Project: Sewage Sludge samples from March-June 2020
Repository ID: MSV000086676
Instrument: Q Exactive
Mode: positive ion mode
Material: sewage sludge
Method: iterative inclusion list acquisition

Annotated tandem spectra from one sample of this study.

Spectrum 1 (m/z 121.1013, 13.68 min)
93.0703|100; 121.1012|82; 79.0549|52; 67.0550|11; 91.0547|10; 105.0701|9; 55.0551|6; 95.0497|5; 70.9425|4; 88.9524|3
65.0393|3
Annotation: Ion formula C9H13+; adduct and structure open. May be an in-source fragment. Confidence 1.00.
Peaks: 55.0551 C4H7+ (loss of C5H6); 67.0550 C5H7+ (loss of C4H6); 79.0549 C6H7+ (loss of C3H6); 91.0547 C7H7+ (loss of C2H6); 93.0703 C7H9+ (loss of C2H4); 105.0701 C8H9+ (loss of CH4); 121.1012 precursor

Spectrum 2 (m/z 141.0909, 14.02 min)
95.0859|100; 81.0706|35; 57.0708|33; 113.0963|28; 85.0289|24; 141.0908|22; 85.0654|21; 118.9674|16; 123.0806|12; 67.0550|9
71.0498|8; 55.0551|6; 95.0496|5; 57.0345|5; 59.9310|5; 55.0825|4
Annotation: Ion formula C8H13O2+; adduct and structure open. Confidence 1.00.
Peaks: 55.0551 C4H7+ (loss of C4H6O2); 57.0345 C3H5O+ (loss of C5H8O); 57.0708 C4H9+ (loss of C4H4O2); 67.0550 C5H7+ (loss of C3H6O2); 71.0498 C4H7O+ (loss of C4H6O); 81.0706 C6H9+ (loss of C2H4O2); 85.0289 C4H5O2+ (loss of C4H8); 85.0654 C5H9O+ (loss of C3H4O); 95.0496 C6H7O+ (loss of C2H6O); 95.0859 C7H11+ (loss of CH2O2); 113.0963 C7H13O+ (loss of CO); 123.0806 C8H11O+ (loss of H2O); 141.0908 precursor
Chance of each structure for C8H14O3 [M+H-H2O]+: 4-keto-n-caprylic acid, CCCCC(=O)CCC(=O)O (32%); none of these (68%)

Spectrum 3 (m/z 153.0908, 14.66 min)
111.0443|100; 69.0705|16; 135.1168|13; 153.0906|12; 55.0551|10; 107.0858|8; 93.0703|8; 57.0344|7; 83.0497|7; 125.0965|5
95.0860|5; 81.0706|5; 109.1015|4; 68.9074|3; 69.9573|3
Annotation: Ion formula C9H13O2+; adduct and structure open. Confidence 1.00.
Peaks: 55.0551 C4H7+ (loss of C5H6O2); 57.0344 C3H5O+ (loss of C6H8O); 69.0705 C5H9+ (loss of C4H4O2); 81.0706 C6H9+ (loss of C3H4O2); 83.0497 C5H7O+ (loss of C4H6O); 93.0703 C7H9+ (loss of C2H4O2); 95.0860 C7H11+ (loss of C2H2O2); 107.0858 C8H11+ (loss of CH2O2); 109.1015 C8H13+ (loss of CO2); 111.0443 C6H7O2+ (loss of C3H6); 125.0965 C8H13O+ (loss of CO); 153.0906 precursor
Chance of each structure: 2-Isopropyl-1,4-benzenediol, CC(C)c1cc(O)ccc1O as [M+H]+ (7%); 4-hydroxybut-2-enyl 3-methylbut-2-enoate, CC(C)=CC(=O)OCC=CCO as [M+H-H2O]+ (3%); none of these (90%)

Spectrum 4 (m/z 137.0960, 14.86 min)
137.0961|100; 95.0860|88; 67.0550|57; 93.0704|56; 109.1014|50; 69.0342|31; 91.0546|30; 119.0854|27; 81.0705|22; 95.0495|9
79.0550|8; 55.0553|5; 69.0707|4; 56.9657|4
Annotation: Ion formula C9H13O+; adduct and structure open. Confidence 1.00.
Peaks: 55.0553 C4H7+ (loss of C5H6O); 67.0550 C5H7+ (loss of C4H6O); 69.0342 C4H5O+ (loss of C5H8); 69.0707 C5H9+ (loss of C4H4O); 79.0550 C6H7+ (loss of C3H6O); 81.0705 C6H9+ (loss of C3H4O); 91.0546 C7H7+ (loss of C2H6O); 93.0704 C7H9+ (loss of C2H4O); 95.0495 C6H7O+ (loss of C3H6); 95.0860 C7H11+ (loss of C2H2O); 109.1014 C8H13+ (loss of CO); 119.0854 C9H11+ (loss of H2O); 137.0961 precursor

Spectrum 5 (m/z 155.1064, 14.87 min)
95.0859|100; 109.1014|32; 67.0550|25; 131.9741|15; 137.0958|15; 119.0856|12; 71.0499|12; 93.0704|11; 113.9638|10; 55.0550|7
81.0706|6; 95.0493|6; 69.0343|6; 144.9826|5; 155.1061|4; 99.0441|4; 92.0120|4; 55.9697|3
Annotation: Ion C9H15O2+, likely [M+H]+ of C9H14O2; structure open. Confidence 0.92.
Peaks: 55.0550 C4H7+ (loss of C5H8O2); 67.0550 C5H7+ (loss of C4H8O2); 69.0343 C4H5O+ (loss of C5H10O); 71.0499 C4H7O+ (loss of C5H8O); 81.0706 C6H9+ (loss of C3H6O2); 93.0704 C7H9+ (loss of C2H6O2); 95.0493 C6H7O+ (loss of C3H8O); 95.0859 C7H11+ (loss of C2H4O2); 99.0441 C5H7O2+ (loss of C4H8); 109.1014 C8H13+ (loss of CH2O2); 119.0856 C9H11+ (loss of 2 H2O); 137.0958 C9H13O+ (loss of H2O); 155.1061 precursor
Chance of each structure for C9H14O2 [M+H]+: Octahydrocoumarin, trans-(-)-, O=C1CCC2CCCCC2O1 (10%); 5-pent-1-enyloxolan-2-one, CCCC=CC1CCC(=O)O1 (10%); Boschnialactone, CC1CCC2CC(=O)OCC12 (3%); none of these (77%)

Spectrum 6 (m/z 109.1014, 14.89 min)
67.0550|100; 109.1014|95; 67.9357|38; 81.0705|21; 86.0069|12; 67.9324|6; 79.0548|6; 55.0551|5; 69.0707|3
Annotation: Ion formula C8H13+; adduct and structure open. Confidence 1.00.
Peaks: 55.0551 C4H7+ (loss of C4H6); 67.0550 C5H7+ (loss of C3H6); 79.0548 C6H7+ (loss of C2H6); 81.0705 C6H9+ (loss of C2H4); 109.1014 precursor

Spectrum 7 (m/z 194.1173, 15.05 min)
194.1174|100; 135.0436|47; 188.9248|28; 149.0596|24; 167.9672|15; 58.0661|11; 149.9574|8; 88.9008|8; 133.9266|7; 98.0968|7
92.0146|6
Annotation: Ion formula C11H16NO2+; adduct and structure open. Confidence 0.99.
Peaks: 58.0661 C3H8N+ (loss of C8H8O2); 98.0968 C6H12N+ (loss of C5H4O2); 135.0436 C8H7O2+ (loss of C3H9N); 149.0596 C9H9O2+ (loss of C2H7N); 194.1174 precursor
Chance of each structure for C11H15NO2 [M+H]+: 3,4-Methylenedioxy-N-methylamphetamine (MDMA), CNC(C)Cc1ccc2c(c1)OCO2 (41%); 1,3-Benzodioxolylbutanamine, CCC(N)Cc1ccc2c(c1)OCO2 (7%); Lobivine, CN(C)CCc1ccc2c(c1)OCO2 (6%); 3,4-Methylenedioxyphentermine, CC(C)(N)Cc1ccc2c(c1)OCO2 (4%); none of these (42%)

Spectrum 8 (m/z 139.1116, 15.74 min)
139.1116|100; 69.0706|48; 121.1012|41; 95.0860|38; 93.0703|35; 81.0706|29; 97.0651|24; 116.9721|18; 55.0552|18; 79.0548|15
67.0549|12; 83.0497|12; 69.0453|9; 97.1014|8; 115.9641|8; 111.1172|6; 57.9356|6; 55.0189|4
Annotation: Ion formula C9H15O+; adduct and structure open. Confidence 1.00.
Peaks: 55.0189 C3H3O+ (loss of C6H12); 55.0552 C4H7+ (loss of C5H8O); 67.0549 C5H7+ (loss of C4H8O); 69.0706 C5H9+ (loss of C4H6O); 79.0548 C6H7+ (loss of C3H8O); 81.0706 C6H9+ (loss of C3H6O); 83.0497 C5H7O+ (loss of C4H8); 93.0703 C7H9+ (loss of C2H6O); 95.0860 C7H11+ (loss of C2H4O); 97.0651 C6H9O+ (loss of C3H6); 97.1014 C7H13+ (loss of C2H2O); 111.1172 C8H15+ (loss of CO); 121.1012 C9H13+ (loss of H2O); 139.1116 precursor

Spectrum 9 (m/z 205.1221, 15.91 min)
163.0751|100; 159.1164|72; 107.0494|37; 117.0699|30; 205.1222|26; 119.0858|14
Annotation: 2-Hydroxyibuprofen, CC(C(=O)O)c1ccc(CC(C)(C)O)cc1; C13H18O3, [M+H-H2O]+. No standard was run. Confidence 0.93.
Peaks: 107.0494 C7H7O+ (loss of C6H10O); 117.0699 C9H9+ (loss of C4H8O2); 119.0858 C9H11+ (loss of C4H6O2); 159.1164 C12H15+ (loss of CH2O2); 163.0751 C10H11O2+ (loss of C3H6); 205.1222 precursor
Chance of each structure for C13H18O3 [M+H-H2O]+: 2-Hydroxyibuprofen, CC(C(=O)O)c1ccc(CC(C)(C)O)cc1 (93%); 1-Hydroxyibuprofen, CC(C(=O)O)c1ccc(C(O)C(C)C)cc1 (3%); none of these (4%)

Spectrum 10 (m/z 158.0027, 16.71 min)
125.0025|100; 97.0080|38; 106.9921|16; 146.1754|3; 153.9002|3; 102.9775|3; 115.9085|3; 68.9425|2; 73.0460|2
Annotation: No confident match or formula.

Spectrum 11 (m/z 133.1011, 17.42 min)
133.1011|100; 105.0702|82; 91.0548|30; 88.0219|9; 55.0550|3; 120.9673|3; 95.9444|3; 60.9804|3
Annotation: Ion formula C10H13+; adduct and structure open. Confidence 1.00.
Peaks: 91.0548 C7H7+ (loss of C3H6); 105.0702 C8H9+ (loss of C2H4); 133.1011 precursor

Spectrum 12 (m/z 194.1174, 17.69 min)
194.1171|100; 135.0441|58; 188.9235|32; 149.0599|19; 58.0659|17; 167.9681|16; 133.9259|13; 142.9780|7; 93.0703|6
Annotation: Ion formula C11H16NO2+; adduct and structure open. Confidence 0.99.
Peaks: 58.0659 C3H8N+ (loss of C8H8O2); 93.0703 C7H9+ (loss of C4H7NO2); 135.0441 C8H7O2+ (loss of C3H9N); 149.0599 C9H9O2+ (loss of C2H7N); 194.1171 precursor
Chance of each structure for C11H15NO2 [M+H]+: 3,4-Methylenedioxy-N-methylamphetamine (MDMA), CNC(C)Cc1ccc2c(c1)OCO2 (42%); 1,3-Benzodioxolylbutanamine, CCC(N)Cc1ccc2c(c1)OCO2 (7%); Lobivine, CN(C)CCc1ccc2c(c1)OCO2 (6%); 3,4-Methylenedioxyphentermine, CC(C)(N)Cc1ccc2c(c1)OCO2 (4%); none of these (41%)

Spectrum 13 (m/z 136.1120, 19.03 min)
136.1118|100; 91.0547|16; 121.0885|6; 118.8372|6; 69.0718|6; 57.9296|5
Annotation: Ion formula C9H14N+; adduct and structure open. Confidence 1.00.
Peaks: 91.0547 C7H7+ (loss of C2H7N); 121.0885 C8H11N+•; 136.1118 precursor

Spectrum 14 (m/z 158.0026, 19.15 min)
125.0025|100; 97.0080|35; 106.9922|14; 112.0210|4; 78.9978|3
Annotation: No confident match or formula.

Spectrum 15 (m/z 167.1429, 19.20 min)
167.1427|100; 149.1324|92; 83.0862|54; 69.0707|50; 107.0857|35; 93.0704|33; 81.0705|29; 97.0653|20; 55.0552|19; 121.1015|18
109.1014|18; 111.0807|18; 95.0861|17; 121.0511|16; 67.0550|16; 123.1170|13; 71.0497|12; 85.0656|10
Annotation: Ion formula C11H19O+; adduct and structure open. Confidence 1.00.
Peaks: 55.0552 C4H7+ (loss of C7H12O); 67.0550 C5H7+ (loss of C6H12O); 69.0707 C5H9+ (loss of C6H10O); 71.0497 C4H7O+ (loss of C7H12); 81.0705 C6H9+ (loss of C5H10O); 83.0862 C6H11+ (loss of C5H8O); 85.0656 C5H9O+ (loss of C6H10); 93.0704 C7H9+ (loss of C4H10O); 95.0861 C7H11+ (loss of C4H8O); 97.0653 C6H9O+ (loss of C5H10); 107.0857 C8H11+ (loss of C3H8O); 109.1014 C8H13+ (loss of C3H6O); 111.0807 C7H11O+ (loss of C4H8); 121.1015 C9H13+ (loss of C2H6O); 123.1170 C9H15+ (loss of C2H4O); 149.1324 C11H17+ (loss of H2O); 167.1427 precursor

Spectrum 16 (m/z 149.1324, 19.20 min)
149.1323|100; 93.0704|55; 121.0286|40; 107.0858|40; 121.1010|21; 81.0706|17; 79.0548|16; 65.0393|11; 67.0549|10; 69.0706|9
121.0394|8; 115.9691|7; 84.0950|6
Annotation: Ion formula C11H17+; adduct and structure open. Confidence 1.00.
Peaks: 65.0393 C5H5+ (loss of C6H12); 67.0549 C5H7+ (loss of C6H10); 69.0706 C5H9+ (loss of C6H8); 79.0548 C6H7+ (loss of C5H10); 81.0706 C6H9+ (loss of C5H8); 93.0704 C7H9+ (loss of C4H8); 107.0858 C8H11+ (loss of C3H6); 121.1010 C9H13+ (loss of C2H4); 149.1323 precursor

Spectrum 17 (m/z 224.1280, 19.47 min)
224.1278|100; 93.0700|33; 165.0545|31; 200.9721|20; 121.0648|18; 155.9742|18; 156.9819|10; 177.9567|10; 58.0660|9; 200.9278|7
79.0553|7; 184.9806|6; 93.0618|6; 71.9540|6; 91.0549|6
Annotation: Ion formula C12H18NO3+; adduct and structure open. Confidence 1.00.
Peaks: 58.0660 C3H8N+ (loss of C9H10O3); 79.0553 C6H7+ (loss of C6H11NO3); 91.0549 C7H7+ (loss of C5H11NO3); 93.0700 C7H9+ (loss of C5H9NO3); 121.0648 C8H9O+ (loss of C4H9NO2); 165.0545 C9H9O3+ (loss of C3H9N); 224.1278 precursor

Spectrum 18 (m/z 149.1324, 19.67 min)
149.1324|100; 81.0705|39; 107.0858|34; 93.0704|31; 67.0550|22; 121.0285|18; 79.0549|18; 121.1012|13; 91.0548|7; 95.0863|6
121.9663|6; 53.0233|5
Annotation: Ion formula C11H17+; adduct and structure open. Confidence 1.00.
Peaks: 67.0550 C5H7+ (loss of C6H10); 79.0549 C6H7+ (loss of C5H10); 81.0705 C6H9+ (loss of C5H8); 91.0548 C7H7+ (loss of C4H10); 93.0704 C7H9+ (loss of C4H8); 95.0863 C7H11+ (loss of C4H6); 107.0858 C8H11+ (loss of C3H6); 121.1012 C9H13+ (loss of C2H4); 149.1324 precursor

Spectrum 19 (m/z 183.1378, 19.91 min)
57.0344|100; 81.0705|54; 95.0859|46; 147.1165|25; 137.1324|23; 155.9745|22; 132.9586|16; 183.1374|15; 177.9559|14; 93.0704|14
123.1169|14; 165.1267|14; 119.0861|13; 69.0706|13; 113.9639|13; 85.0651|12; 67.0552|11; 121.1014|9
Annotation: Ion formula C11H19O2+; adduct and structure open. Confidence 1.00.
Peaks: 57.0344 C3H5O+ (loss of C8H14O); 67.0552 C5H7+ (loss of C6H12O2); 69.0706 C5H9+ (loss of C6H10O2); 81.0705 C6H9+ (loss of C5H10O2); 85.0651 C5H9O+ (loss of C6H10O); 93.0704 C7H9+ (loss of C4H10O2); 95.0859 C7H11+ (loss of C4H8O2); 119.0861 C9H11+ (loss of C2H8O2); 121.1014 C9H13+ (loss of C2H6O2); 123.1169 C9H15+ (loss of C2H4O2); 137.1324 C10H17+ (loss of CH2O2); 147.1165 C11H15+ (loss of 2 H2O); 183.1374 precursor

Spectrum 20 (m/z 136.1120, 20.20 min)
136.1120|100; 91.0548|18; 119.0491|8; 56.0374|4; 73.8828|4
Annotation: Ion formula C9H14N+; adduct and structure open. Confidence 0.92.
Peaks: 91.0548 C7H7+ (loss of C2H7N); 136.1120 precursor

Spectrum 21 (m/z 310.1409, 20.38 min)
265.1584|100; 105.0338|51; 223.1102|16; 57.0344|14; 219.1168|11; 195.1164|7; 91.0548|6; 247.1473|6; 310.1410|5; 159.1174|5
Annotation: Unknown.

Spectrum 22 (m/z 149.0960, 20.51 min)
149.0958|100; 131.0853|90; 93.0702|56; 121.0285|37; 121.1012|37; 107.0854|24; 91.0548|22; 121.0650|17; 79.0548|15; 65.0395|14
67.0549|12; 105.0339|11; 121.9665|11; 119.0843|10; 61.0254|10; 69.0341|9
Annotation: Ion formula C10H13O+; adduct and structure open. Confidence 1.00.
Peaks: 65.0395 C5H5+ (loss of C5H8O); 67.0549 C5H7+ (loss of C5H6O); 69.0341 C4H5O+ (loss of C6H8); 79.0548 C6H7+ (loss of C4H6O); 91.0548 C7H7+ (loss of C3H6O); 93.0702 C7H9+ (loss of C3H4O); 105.0339 C7H5O+ (loss of C3H8); 107.0854 C8H11+ (loss of C2H2O); 121.0650 C8H9O+ (loss of C2H4); 121.1012 C9H13+ (loss of CO); 131.0853 C10H11+ (loss of H2O); 149.0958 precursor

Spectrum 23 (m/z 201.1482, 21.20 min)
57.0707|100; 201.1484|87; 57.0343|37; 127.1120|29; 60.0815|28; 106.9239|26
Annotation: Ion formula C11H21O3+; adduct and structure open. Confidence 1.00.
Peaks: 57.0343 C3H5O+ (loss of C8H16O2); 57.0707 C4H9+ (loss of C7H12O3); 127.1120 C8H15O+ (loss of C3H6O2); 201.1484 precursor

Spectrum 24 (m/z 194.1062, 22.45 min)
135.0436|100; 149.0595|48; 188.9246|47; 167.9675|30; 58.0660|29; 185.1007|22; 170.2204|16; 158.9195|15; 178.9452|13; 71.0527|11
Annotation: No confident match or formula.

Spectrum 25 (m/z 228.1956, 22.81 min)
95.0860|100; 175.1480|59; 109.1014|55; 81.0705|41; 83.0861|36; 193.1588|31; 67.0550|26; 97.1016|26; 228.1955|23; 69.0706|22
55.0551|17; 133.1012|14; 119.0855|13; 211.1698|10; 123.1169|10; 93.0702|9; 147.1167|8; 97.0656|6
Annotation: Ion formula C13H26NO2+; adduct and structure open. Confidence 1.00.
Peaks: 55.0551 C4H7+ (loss of C9H19NO2); 67.0550 C5H7+ (loss of C8H19NO2); 69.0706 C5H9+ (loss of C8H17NO2); 81.0705 C6H9+ (loss of C7H17NO2); 83.0861 C6H11+ (loss of C7H15NO2); 93.0702 C7H9+ (loss of C6H17NO2); 95.0860 C7H11+ (loss of C6H15NO2); 97.0656 C6H9O+ (loss of C7H17NO); 97.1016 C7H13+ (loss of C6H13NO2); 109.1014 C8H13+ (loss of C5H13NO2); 119.0855 C9H11+ (loss of C4H15NO2); 123.1169 C9H15+ (loss of C4H11NO2); 133.1012 C10H13+ (loss of C3H13NO2); 147.1167 C11H15+ (loss of C2H11NO2); 175.1480 C13H19+ (loss of 2 H2O + NH3); 193.1588 C13H21O+ (loss of H2O + NH3); 211.1698 C13H23O2+ (loss of NH3); 228.1955 precursor

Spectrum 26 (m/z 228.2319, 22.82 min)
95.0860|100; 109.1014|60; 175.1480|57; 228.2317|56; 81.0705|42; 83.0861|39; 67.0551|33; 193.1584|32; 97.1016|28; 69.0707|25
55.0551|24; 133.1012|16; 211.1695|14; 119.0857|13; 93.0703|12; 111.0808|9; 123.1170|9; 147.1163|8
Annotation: Ion formula C14H30NO+; adduct and structure open. Confidence 0.97.
Peaks: 55.0551 C4H7+ (loss of C10H23NO); 67.0551 C5H7+ (loss of C9H23NO); 69.0707 C5H9+ (loss of C9H21NO); 81.0705 C6H9+ (loss of C8H21NO); 83.0861 C6H11+ (loss of C8H19NO); 93.0703 C7H9+ (loss of C7H21NO); 95.0860 C7H11+ (loss of C7H19NO); 97.1016 C7H13+ (loss of C7H17NO); 109.1014 C8H13+ (loss of C6H17NO); 111.0808 C7H11O+ (loss of C7H19N); 123.1170 C9H15+ (loss of C5H15NO); 228.2317 precursor

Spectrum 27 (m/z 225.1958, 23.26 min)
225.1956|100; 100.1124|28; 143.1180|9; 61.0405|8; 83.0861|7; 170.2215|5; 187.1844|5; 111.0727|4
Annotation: Dicyclohexylurea, O=C(NC1CCCCC1)NC1CCCCC1; C13H24N2O, [M+H]+. No standard was run. Confidence 0.96.
Peaks: 83.0861 C6H11+ (loss of C7H14N2O); 100.1124 C6H14N+ (loss of C7H11NO); 143.1180 C7H15N2O+ (loss of C6H10); 225.1956 precursor
Chance of each structure for C13H24N2O [M+H]+: Dicyclohexylurea, O=C(NC1CCCCC1)NC1CCCCC1 (96%); none of these (4%)

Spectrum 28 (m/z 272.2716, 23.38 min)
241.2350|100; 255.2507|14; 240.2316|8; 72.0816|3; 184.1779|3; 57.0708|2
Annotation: No confident match or formula.

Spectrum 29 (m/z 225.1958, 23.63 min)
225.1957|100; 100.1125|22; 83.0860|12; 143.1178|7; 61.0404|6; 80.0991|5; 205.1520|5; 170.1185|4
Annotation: Dicyclohexylurea, O=C(NC1CCCCC1)NC1CCCCC1; C13H24N2O, [M+H]+. No standard was run. Likely class: Organic carbonic acids and derivatives. Confidence 0.95.
Peaks: 83.0860 C6H11+ (loss of C7H14N2O); 100.1125 C6H14N+ (loss of C7H11NO); 143.1178 C7H15N2O+ (loss of C6H10); 225.1957 precursor
Chance of each structure for C13H24N2O [M+H]+: Dicyclohexylurea, O=C(NC1CCCCC1)NC1CCCCC1 (95%); none of these (5%)
